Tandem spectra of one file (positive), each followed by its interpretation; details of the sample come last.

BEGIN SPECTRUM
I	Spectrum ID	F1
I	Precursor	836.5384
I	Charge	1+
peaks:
[651.5328:100]
[341.3046:50] "C21H41O3+"
[749.4943:40]
[184.0728:28]
[207.9977:21]
[93.0697:17] "C7H9+"
[131.0856:17] "C10H11+"
[95.0854:16] "C7H11+"
[119.0856:11] "C9H11+"
[144.0645:9] "C6H10NO3+"
[109.1013:9] "C8H13+"
[133.1013:8] "C10H13+"
[171.1172:8] "C13H15+"
[117.0699:8] "C9H9+"
[147.1172:8] "C11H15+"
[311.2399:8]
[105.0694:8] "C8H9+"
[159.1169:7] "C12H15+"
END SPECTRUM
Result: phosphatidylserine; PS 40:6; C46H78NO10P; [M+H]+. Retention 1299 s.

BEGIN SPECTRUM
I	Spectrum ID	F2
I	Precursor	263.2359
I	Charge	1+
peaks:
[263.2362:100] "precursor"
[245.2256:21] "C18H29+ loss of H2O"
[95.0853:13] "C7H11+"
[109.1009:13] "C8H13+"
[123.1165:8] "C9H15+"
[137.1320:5] "C10H17+"
[121.1008:4] "C9H13+"
[149.1320:4] "C11H17+"
[163.1476:4] "C12H19+"
[135.1164:4] "C10H15+"
[175.1476:3] "C13H19+ loss of C5H12O"
[151.1477:3] "C11H19+"
[133.1008:3] "C10H13+"
[161.1319:3] "C12H17+"
[165.1633:3] "C12H21+ loss of C6H10O"
[147.1165:3] "C11H15+"
[189.1631:2] "C14H21+ loss of C4H10O"
[107.0854:2] "C8H11+"
END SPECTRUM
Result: Ion formula C18H31O+; adduct and structure open. Likely class: Fatty Acyls. Retention 1316 s.

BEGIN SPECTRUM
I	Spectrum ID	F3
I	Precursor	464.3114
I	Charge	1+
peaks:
[292.2993:100] "C20H38N+"
[310.3098:49] "C20H40NO+"
[446.3019:24] "C23H45NO5P+ loss of H2O"
[464.3124:23] "precursor"
[390.2756:14] "C20H41NO4P+ loss of C3H6O2"
[155.0099:4] "C3H8O5P+"
END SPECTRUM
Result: [M+H]+ of LPE O-18:2, C23H46NO6P. Retention 1323 s.

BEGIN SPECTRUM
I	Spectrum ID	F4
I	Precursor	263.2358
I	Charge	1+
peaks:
[263.2364:100] "precursor"
[245.2257:19] "C18H29+ loss of H2O"
[109.1010:12] "C8H13+"
[95.0854:11] "C7H11+"
[123.1165:8] "C9H15+"
[121.1009:4] "C9H13+"
[137.1321:4] "C10H17+"
[135.1165:4] "C10H15+"
[133.1008:4] "C10H13+"
[149.1322:4] "C11H17+"
[161.1320:4] "C12H17+"
[163.1478:3] "C12H19+"
[175.1477:3] "C13H19+ loss of C5H12O"
[147.1165:3] "C11H15+"
[165.1633:3] "C12H21+ loss of C6H10O"
[151.1478:3] "C11H19+"
[107.0853:2] "C8H11+"
[119.0853:2] "C9H11+"
END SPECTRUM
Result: Ion formula C18H31O+; adduct and structure open. Retention 1381 s.

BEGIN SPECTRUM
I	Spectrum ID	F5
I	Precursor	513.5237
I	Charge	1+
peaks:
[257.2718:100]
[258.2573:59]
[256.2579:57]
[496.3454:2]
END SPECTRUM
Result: No confident match or formula. Retention 1391 s.

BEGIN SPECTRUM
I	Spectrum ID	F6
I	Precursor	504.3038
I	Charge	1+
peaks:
[461.2628:100] "C21H43NaO7P+ loss of C2H5N"
[443.2528:14] "C21H41NaO6P+ loss of C2H7NO"
[341.3044:11] "C21H41O3+"
[504.3052:6] "precursor"
[120.9660:4]
[195.0025:3] "C3H9NaO6P+"
[145.9975:3] "C2H6NNaO3P+"
END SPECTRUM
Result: C23H48NO7P, seen as [M+Na]+: LPE 18:0. Retention 1420 s.

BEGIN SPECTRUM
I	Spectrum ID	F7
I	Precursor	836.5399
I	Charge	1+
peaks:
[651.5325:100]
[184.0724:69]
[341.3037:48] "C21H41O3+"
[131.0851:18] "C10H11+"
[95.0855:17] "C7H11+"
[109.1007:16] "C8H13+"
[207.9971:14]
[749.4970:13]
[93.0696:11] "C7H9+"
[385.2697:10] "C18H42O6P+"
[145.1011:9] "C11H13+"
[294.2746:9]
[461.2515:9]
[105.0693:9] "C8H9+"
[91.0539:8] "C7H7+"
[481.0310:8]
[449.1055:8]
[123.1164:8] "C9H15+"
END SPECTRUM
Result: Fragments are those of a phosphatidylserine. Mass fits PS 40:6, C46H78NO10P, as [M+H]+. Retention 1422 s.

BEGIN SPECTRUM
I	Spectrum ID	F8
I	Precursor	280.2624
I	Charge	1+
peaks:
[280.2628:100] "precursor"
[263.2366:58] "C18H31O+ loss of NH3"
[245.2259:37] "C18H29+ loss of H2O + NH3"
[109.1010:8] "C8H13+"
[95.0854:7] "C7H11+"
[165.1634:6] "C12H21+"
[123.1166:6] "C9H15+"
[149.1322:5] "C11H17+"
[179.1791:4] "C13H23+"
[114.0911:4] "C6H12NO+"
[128.1067:4] "C7H14NO+"
[151.1479:4] "C11H19+"
[135.1166:4] "C10H15+"
[142.1223:4] "C8H16NO+"
[161.1322:4]
[121.1010:4] "C9H13+"
[163.1478:4] "C12H19+"
[147.1165:4] "C11H15+"
END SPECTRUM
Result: Ion formula C18H34NO+; adduct and structure open. Retention 1428 s.

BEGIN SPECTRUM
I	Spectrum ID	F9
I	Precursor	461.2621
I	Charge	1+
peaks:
[341.3039:100]
[461.2623:43] "precursor"
[195.0023:33] "C3H9NaO6P+"
[120.9658:24]
[443.2511:9] "C21H41NaO6P+ loss of H2O"
[381.2965:9] "C21H42NaO4+ loss of HPO3"
[176.9920:6] "C3H7NaO5P+"
[95.0853:6] "C7H11+"
[444.2823:4]
[109.1010:4] "C8H13+"
[378.2328:3]
[123.1163:3]
[206.0727:2]
[97.1012:2] "C7H13+"
END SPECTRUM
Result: LPA 18:0, C21H43O7P, [M+Na]+ (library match). The spectrum gives chain length, not branching or attachment site. Retention 1439 s.

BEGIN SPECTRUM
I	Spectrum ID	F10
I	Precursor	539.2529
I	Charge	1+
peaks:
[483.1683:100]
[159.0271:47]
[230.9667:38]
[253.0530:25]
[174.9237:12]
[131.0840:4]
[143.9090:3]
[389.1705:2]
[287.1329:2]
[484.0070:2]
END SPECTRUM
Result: Unknown. Retention 1447 s.

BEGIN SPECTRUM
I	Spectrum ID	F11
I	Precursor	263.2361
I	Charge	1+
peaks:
[263.2363:100] "precursor"
[245.2257:22] "C18H29+ loss of H2O"
[95.0854:14] "C7H11+"
[109.1010:13] "C8H13+"
[123.1165:9] "C9H15+"
[121.1009:5] "C9H13+"
[161.1321:5] "C12H17+"
[137.1320:5] "C10H17+"
[135.1165:5] "C10H15+"
[149.1322:4] "C11H17+"
[163.1477:4] "C12H19+"
[133.1009:4] "C10H13+"
[147.1164:4] "C11H15+"
[151.1477:4] "C11H19+"
[165.1633:4] "C12H21+ loss of C6H10O"
[175.1476:4] "C13H19+ loss of C5H12O"
[107.0854:3] "C8H11+"
[189.1632:3] "C14H21+ loss of C4H10O"
END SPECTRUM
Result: Ion formula C18H31O+; adduct and structure open. Retention 1493 s.

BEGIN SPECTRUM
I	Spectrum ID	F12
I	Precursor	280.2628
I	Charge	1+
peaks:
[280.2629:100] "precursor"
[263.2366:69] "C18H31O+ loss of NH3"
[245.2259:43] "C18H29+ loss of H2O + NH3"
[95.0855:9] "C7H11+"
[109.1011:8] "C8H13+"
[165.1635:7] "C12H21+"
[123.1167:6] "C9H15+"
[149.1323:6] "C11H17+"
[179.1792:5] "C13H23+"
[128.1068:5] "C7H14NO+"
[114.0912:5] "C6H12NO+"
[135.1167:5] "C10H15+"
[151.1479:5] "C11H19+"
[163.1479:5] "C12H19+"
[142.1224:5] "C8H16NO+"
[137.1323:4] "C10H17+"
[121.1010:4] "C9H13+"
[175.1479:4]
END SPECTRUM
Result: Ion formula C18H34NO+; adduct and structure open. Retention 1497 s.

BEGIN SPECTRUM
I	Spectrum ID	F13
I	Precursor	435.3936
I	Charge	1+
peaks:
[171.1488:100] "C9H19N2O+"
[154.1222:96] "C9H16NO+"
[98.9840:16]
[435.3872:6]
[109.1010:4]
[210.9493:3]
[418.3672:3]
END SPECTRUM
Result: Ion formula C27H51N2O2+; adduct and structure open. Retention 1539 s.

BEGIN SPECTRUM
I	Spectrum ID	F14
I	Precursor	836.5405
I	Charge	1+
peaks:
[184.0730:100]
[651.5340:76]
[341.3047:57] "C21H41O3+"
[749.4960:33]
[651.3905:32] "C35H58NO8P+•"
[749.3658:24]
[629.4067:23]
[207.9974:18]
[95.0857:11] "C7H11+"
[354.2997:10] "C21H40NO3+"
[131.0850:9] "C10H11+"
[117.0693:9] "C9H9+"
[93.0697:8] "C7H9+"
[119.0857:8] "C9H11+"
[311.2383:8]
[133.1003:7] "C10H13+"
[91.0538:7] "C7H7+"
[109.1016:7] "C8H13+"
END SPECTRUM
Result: Lipid: PS 40:6 (C46H78NO10P, [M+H]+). Only the total of carbons and double bonds is known. Retention 1552 s.

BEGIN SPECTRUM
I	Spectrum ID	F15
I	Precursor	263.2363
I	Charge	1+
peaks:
[263.2365:100] "precursor"
[245.2258:23] "C18H29+ loss of H2O"
[109.1010:15] "C8H13+"
[95.0854:14] "C7H11+"
[123.1166:9] "C9H15+"
[137.1322:5] "C10H17+"
[121.1010:5] "C9H13+"
[135.1165:5] "C10H15+"
[161.1322:5] "C12H17+"
[149.1321:4] "C11H17+"
[163.1477:4] "C12H19+"
[147.1166:4] "C11H15+"
[151.1478:4] "C11H19+"
[175.1476:4] "C13H19+ loss of C5H12O"
[165.1634:4] "C12H21+ loss of C6H10O"
[133.1010:4] "C10H13+"
[189.1635:3] "C14H21+ loss of C4H10O"
[107.0854:2] "C8H11+"
END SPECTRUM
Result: Ion formula C18H31O+; adduct and structure open. Likely class: Fatty Acyls. Retention 1558 s.

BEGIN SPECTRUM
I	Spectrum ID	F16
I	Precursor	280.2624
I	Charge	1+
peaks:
[280.2629:100] "precursor"
[263.2366:68] "C18H31O+ loss of NH3"
[245.2259:44] "C18H29+ loss of H2O + NH3"
[109.1011:9] "C8H13+"
[95.0855:8] "C7H11+"
[123.1167:7] "C9H15+"
[165.1635:7] "C12H21+"
[128.1067:6] "C7H14NO+"
[149.1322:6] "C11H17+"
[179.1791:5] "C13H23+"
[151.1479:5] "C11H19+"
[163.1478:5] "C12H19+"
[135.1167:5] "C10H15+"
[114.0912:5] "C6H12NO+"
[161.1322:5]
[121.1011:5] "C9H13+"
[142.1224:4] "C8H16NO+"
[137.1322:4] "C10H17+"
END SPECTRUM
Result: Ion formula C18H34NO+; adduct and structure open. Likely class: Fatty Acyls. Retention 1562 s.

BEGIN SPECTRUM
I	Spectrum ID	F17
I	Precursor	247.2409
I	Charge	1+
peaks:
[247.2413:100] "precursor"
[135.1165:42] "C10H15+"
[149.1321:33] "C11H17+ loss of C7H14"
[121.1009:31] "C9H13+"
[163.1477:20] "C12H19+ loss of C6H12"
[107.0853:14] "C8H11+"
[95.0854:14] "C7H11+"
[177.1633:14] "C13H21+ loss of C5H10"
[191.1790:11] "C14H23+ loss of C4H8"
[109.1010:10] "C8H13+"
[93.0697:9] "C7H9+"
[123.1165:5] "C9H15+"
[165.1634:5] "C12H21+ loss of C6H10"
[205.1945:4] "C15H25+ loss of C3H6"
[151.1478:3] "C11H19+ loss of C7H12"
[137.1321:3] "C10H17+"
[97.1011:3] "C7H13+"
[179.1791:2] "C13H23+ loss of C5H8"
END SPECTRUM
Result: Ion formula C18H31+; adduct and structure open. Possibly formed in the source. Retention 1564 s.

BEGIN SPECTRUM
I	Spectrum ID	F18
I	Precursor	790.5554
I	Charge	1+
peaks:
[184.0728:100] "C5H15NO4P+"
[164.9212:9]
[225.8431:7]
[96.0197:7]
[763.5291:7]
[615.5851:7]
[102.0358:7]
[164.0078:7]
[716.0618:6]
[209.8723:6]
[377.0216:6]
[363.2198:6]
[391.7691:6]
[182.1300:6]
[199.7831:5]
[137.1702:5]
[199.7912:5]
END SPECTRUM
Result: Ion formula C42H81NO10P+; adduct and structure open. Retention 1594 s.

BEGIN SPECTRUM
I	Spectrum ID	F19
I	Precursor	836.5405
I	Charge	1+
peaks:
[651.5327:100]
[184.0728:95]
[341.3033:56] "C21H41O3+"
[749.4987:40]
[207.9968:32]
[651.3893:26] "C35H58NO8P+•"
[95.0857:21] "C7H11+"
[695.4838:21]
[749.3497:17]
[629.4128:13]
[93.0698:11] "C7H9+"
[105.0694:11] "C8H9+"
[117.0701:10] "C9H9+"
[119.0850:9] "C9H11+"
[109.1003:9] "C8H13+"
[171.1158:8] "C13H15+"
[133.1007:8] "C10H13+"
[385.2729:8] "C25H37O3+"
END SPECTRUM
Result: [M+H]+ of PS 40:6, C46H78NO10P (rule-based lipid annotation). Retention 1618 s.

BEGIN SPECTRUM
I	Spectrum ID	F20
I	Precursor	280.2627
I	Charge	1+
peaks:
[280.2628:100] "precursor"
[263.2366:58] "C18H31O+ loss of NH3"
[245.2259:39] "C18H29+ loss of H2O + NH3"
[109.1011:8] "C8H13+"
[95.0854:7] "C7H11+"
[165.1634:6] "C12H21+"
[123.1166:5] "C9H15+"
[179.1791:5] "C13H23+"
[149.1322:5] "C11H17+"
[151.1479:5] "C11H19+"
[128.1068:5] "C7H14NO+"
[114.0911:4] "C6H12NO+"
[135.1166:4] "C10H15+"
[163.1479:4] "C12H19+"
[161.1321:4]
[121.1010:4] "C9H13+"
[97.1011:4] "C7H13+"
[142.1224:4] "C8H16NO+"
END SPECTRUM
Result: Ion formula C18H34NO+; adduct and structure open. Retention 1627 s.

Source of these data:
Organism: Mus musculus
Acquired on: LTQ Orbitrap Velos
Preparation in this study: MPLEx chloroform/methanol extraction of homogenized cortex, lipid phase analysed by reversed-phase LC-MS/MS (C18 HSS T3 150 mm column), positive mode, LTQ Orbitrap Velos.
Time: 4 days
Extract: MPLEx chloroform/methanol, lipid phase
Strain: C57BL/6J
Treatment: mock (PBS)
Method: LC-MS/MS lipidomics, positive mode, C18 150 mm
Material: brain cortex
Study: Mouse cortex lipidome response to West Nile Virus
